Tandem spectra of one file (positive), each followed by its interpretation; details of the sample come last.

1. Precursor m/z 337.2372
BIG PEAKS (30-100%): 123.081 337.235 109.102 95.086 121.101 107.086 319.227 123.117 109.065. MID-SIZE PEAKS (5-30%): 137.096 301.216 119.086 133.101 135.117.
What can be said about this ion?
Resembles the [M+H]+ spectrum of a known compound (CC1=C(CCC(C)CC(=O)O)C2(C)CCCC(C)(C)C2C(=O)C1, m/z 321.2424); the precursor differs by +O. 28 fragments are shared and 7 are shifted. That gives C20H32O4 ([M+H]+). Suggests an extra oxygen (hydroxylated or oxidized form). The scaffold is a hypothesis. Elutes at 9.5 min.
Annotated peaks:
- m/z 337.235 C20H33O4+ precursor
- m/z 319.227 C20H31O3+ (H2O lost)
- m/z 301.216 C20H29O2+ (2 H2O lost)
- m/z 137.096 C9H13O+
- m/z 135.117 C10H15+
- m/z 133.101 C10H13+
- m/z 123.117 C9H15+
- m/z 119.086 C9H11+
- m/z 109.102 C8H13+
- m/z 109.065 C7H9O+
- m/z 107.086 C8H11+
- m/z 95.086 C7H11+

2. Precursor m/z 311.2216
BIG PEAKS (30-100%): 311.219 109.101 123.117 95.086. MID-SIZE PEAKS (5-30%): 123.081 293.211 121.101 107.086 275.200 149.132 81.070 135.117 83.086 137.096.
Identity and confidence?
Unknown. Elutes at 9.5 min.

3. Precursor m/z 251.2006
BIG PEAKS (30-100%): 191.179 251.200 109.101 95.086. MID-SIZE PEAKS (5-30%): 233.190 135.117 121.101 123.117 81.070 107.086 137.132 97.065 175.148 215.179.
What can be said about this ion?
Ion formula C16H27O2+; adduct and structure open. Elutes at 9.5 min.
Annotated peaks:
- m/z 251.200 C16H27O2+ precursor
- m/z 233.190 C16H25O+ (H2O lost)
- m/z 215.179 C16H23+ (2 H2O lost)
- m/z 191.179 C14H23+ (C2H4O2 lost)
- m/z 175.148 C13H19+ (C3H8O2 lost)
- m/z 137.132 C10H17+
- m/z 135.117 C10H15+
- m/z 123.117 C9H15+
- m/z 109.101 C8H13+
- m/z 107.086 C8H11+
- m/z 97.065 C6H9O+
- m/z 95.086 C7H11+
- m/z 81.070 C6H9+

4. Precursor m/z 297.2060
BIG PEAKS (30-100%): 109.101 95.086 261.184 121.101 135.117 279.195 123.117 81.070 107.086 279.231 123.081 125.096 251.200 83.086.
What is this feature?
Ion formula C17H29O4+; adduct and structure open. Elutes at 9.5 min.
Annotated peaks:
- m/z 251.200 C16H27O2+ (CH2O2 lost)
- m/z 135.117 C10H15+
- m/z 125.096 C8H13O+
- m/z 123.117 C9H15+
- m/z 109.101 C8H13+
- m/z 107.086 C8H11+
- m/z 95.086 C7H11+
- m/z 83.086 C6H11+
- m/z 81.070 C6H9+

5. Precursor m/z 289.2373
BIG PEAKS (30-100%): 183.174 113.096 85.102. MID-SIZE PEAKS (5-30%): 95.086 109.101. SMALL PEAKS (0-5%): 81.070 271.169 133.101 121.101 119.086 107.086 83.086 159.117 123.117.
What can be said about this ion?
Ion C16H33O4+, likely [M+H]+ of C16H32O4; structure open. Elutes at 9.5 min.
Annotated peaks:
- m/z 183.174 C12H23O+
- m/z 113.096 C7H13O+
- m/z 109.101 C8H13+
- m/z 95.086 C7H11+
- m/z 85.102 C6H13+
- m/z 81.070 C6H9+

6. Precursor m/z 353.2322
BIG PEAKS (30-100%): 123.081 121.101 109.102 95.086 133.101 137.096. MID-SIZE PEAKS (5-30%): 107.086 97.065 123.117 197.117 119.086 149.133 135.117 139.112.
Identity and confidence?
Ion formula C20H33O5+; adduct and structure open. Elutes at 9.4 min.
Annotated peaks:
- m/z 197.117 C11H17O3+
- m/z 149.133 C11H17+
- m/z 139.112 C9H15O+
- m/z 137.096 C9H13O+
- m/z 135.117 C10H15+
- m/z 133.101 C10H13+
- m/z 123.117 C9H15+
- m/z 119.086 C9H11+
- m/z 109.102 C8H13+
- m/z 107.086 C8H11+
- m/z 97.065 C6H9O+
- m/z 95.086 C7H11+

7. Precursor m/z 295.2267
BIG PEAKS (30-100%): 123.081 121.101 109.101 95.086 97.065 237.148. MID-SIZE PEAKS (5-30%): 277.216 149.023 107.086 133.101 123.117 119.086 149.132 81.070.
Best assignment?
Ion formula C18H31O3+; adduct and structure open. Elutes at 9.5 min.
Annotated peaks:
- m/z 237.148 C14H21O3+ (C4H10 lost)
- m/z 149.132 C11H17+
- m/z 133.101 C10H13+
- m/z 123.117 C9H15+
- m/z 119.086 C9H11+
- m/z 109.101 C8H13+
- m/z 107.086 C8H11+
- m/z 97.065 C6H9O+
- m/z 95.086 C7H11+
- m/z 81.070 C6H9+

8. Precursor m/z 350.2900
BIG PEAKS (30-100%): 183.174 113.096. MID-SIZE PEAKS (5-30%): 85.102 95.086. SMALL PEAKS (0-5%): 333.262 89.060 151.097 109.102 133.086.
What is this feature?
Ion C18H40NO5+, likely [M+NH4]+ of C18H36O5; structure open. Likely class: Organooxygen compounds. Elutes at 9.5 min.
Annotated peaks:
- m/z 183.174 C12H23O+
- m/z 113.096 C7H13O+
- m/z 95.086 C7H11+
- m/z 85.102 C6H13+

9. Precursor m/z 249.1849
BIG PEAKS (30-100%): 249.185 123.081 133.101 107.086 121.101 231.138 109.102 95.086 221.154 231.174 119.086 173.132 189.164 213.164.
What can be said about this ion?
Ion formula C16H25O2+; adduct and structure open. Elutes at 9.5 min.
Annotated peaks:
- m/z 249.185 C16H25O2+ precursor
- m/z 231.174 C16H23O+ (H2O lost)
- m/z 221.154 C14H21O2+ (C2H4 lost)
- m/z 213.164 C16H21+ (2 H2O lost)
- m/z 189.164 C14H21+ (C2H4O2 lost)
- m/z 173.132 C13H17+ (C3H8O2 lost)
- m/z 133.101 C10H13+
- m/z 119.086 C9H11+
- m/z 109.102 C8H13+
- m/z 107.086 C8H11+
- m/z 95.086 C7H11+

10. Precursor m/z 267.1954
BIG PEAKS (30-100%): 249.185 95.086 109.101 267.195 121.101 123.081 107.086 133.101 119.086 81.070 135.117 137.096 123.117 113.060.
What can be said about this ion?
Ion formula C16H27O3+; adduct and structure open. Elutes at 9.5 min.
Annotated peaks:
- m/z 267.195 C16H27O3+ precursor
- m/z 249.185 C16H25O2+ (H2O lost)
- m/z 137.096 C9H13O+
- m/z 135.117 C10H15+
- m/z 133.101 C10H13+
- m/z 123.117 C9H15+
- m/z 119.086 C9H11+
- m/z 113.060 C6H9O2+
- m/z 109.101 C8H13+
- m/z 107.086 C8H11+
- m/z 95.086 C7H11+
- m/z 81.070 C6H9+

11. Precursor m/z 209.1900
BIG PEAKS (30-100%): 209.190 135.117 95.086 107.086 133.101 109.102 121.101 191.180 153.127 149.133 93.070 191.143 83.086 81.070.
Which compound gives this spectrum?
Ion formula C14H25O+; adduct and structure open. Elutes at 9.5 min.
Annotated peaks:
- m/z 209.190 C14H25O+ precursor
- m/z 191.180 C14H23+ (H2O lost)
- m/z 153.127 C10H17O+ (C4H8 lost)
- m/z 149.133 C11H17+ (C3H8O lost)
- m/z 135.117 C10H15+ (C4H10O lost)
- m/z 109.102 C8H13+
- m/z 107.086 C8H11+
- m/z 95.086 C7H11+
- m/z 93.070 C7H9+
- m/z 83.086 C6H11+
- m/z 81.070 C6H9+

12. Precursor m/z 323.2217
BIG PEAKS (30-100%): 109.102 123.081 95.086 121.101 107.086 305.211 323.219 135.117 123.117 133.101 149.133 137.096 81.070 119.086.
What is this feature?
Level 3: related to the [M+H]+ ion of 6-Oxocativic acid, CC1=CC(=O)C2C(C)(C)CCCC2(C)C1CCC(C)CC(=O)O, with +O -CH2 (+1.9793 Da). 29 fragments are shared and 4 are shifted. So [M+H]+ of C19H30O4. The link is tentative. Elutes at 9.5 min.
Annotated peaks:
- m/z 323.219 C19H31O4+ precursor
- m/z 149.133 C11H17+
- m/z 137.096 C9H13O+
- m/z 135.117 C10H15+
- m/z 133.101 C10H13+
- m/z 123.117 C9H15+
- m/z 119.086 C9H11+
- m/z 109.102 C8H13+
- m/z 107.086 C8H11+
- m/z 95.086 C7H11+
- m/z 81.070 C6H9+

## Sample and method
Organism listed for the study: Bacillariophyta
Acquired on: Q Exactive
Preparation in this study: Culture extracts concentrated by PPL solid-phase extraction; analysed on a Q Exactive LC-MS.
Extract: PPL solid-phase extraction
Dataset: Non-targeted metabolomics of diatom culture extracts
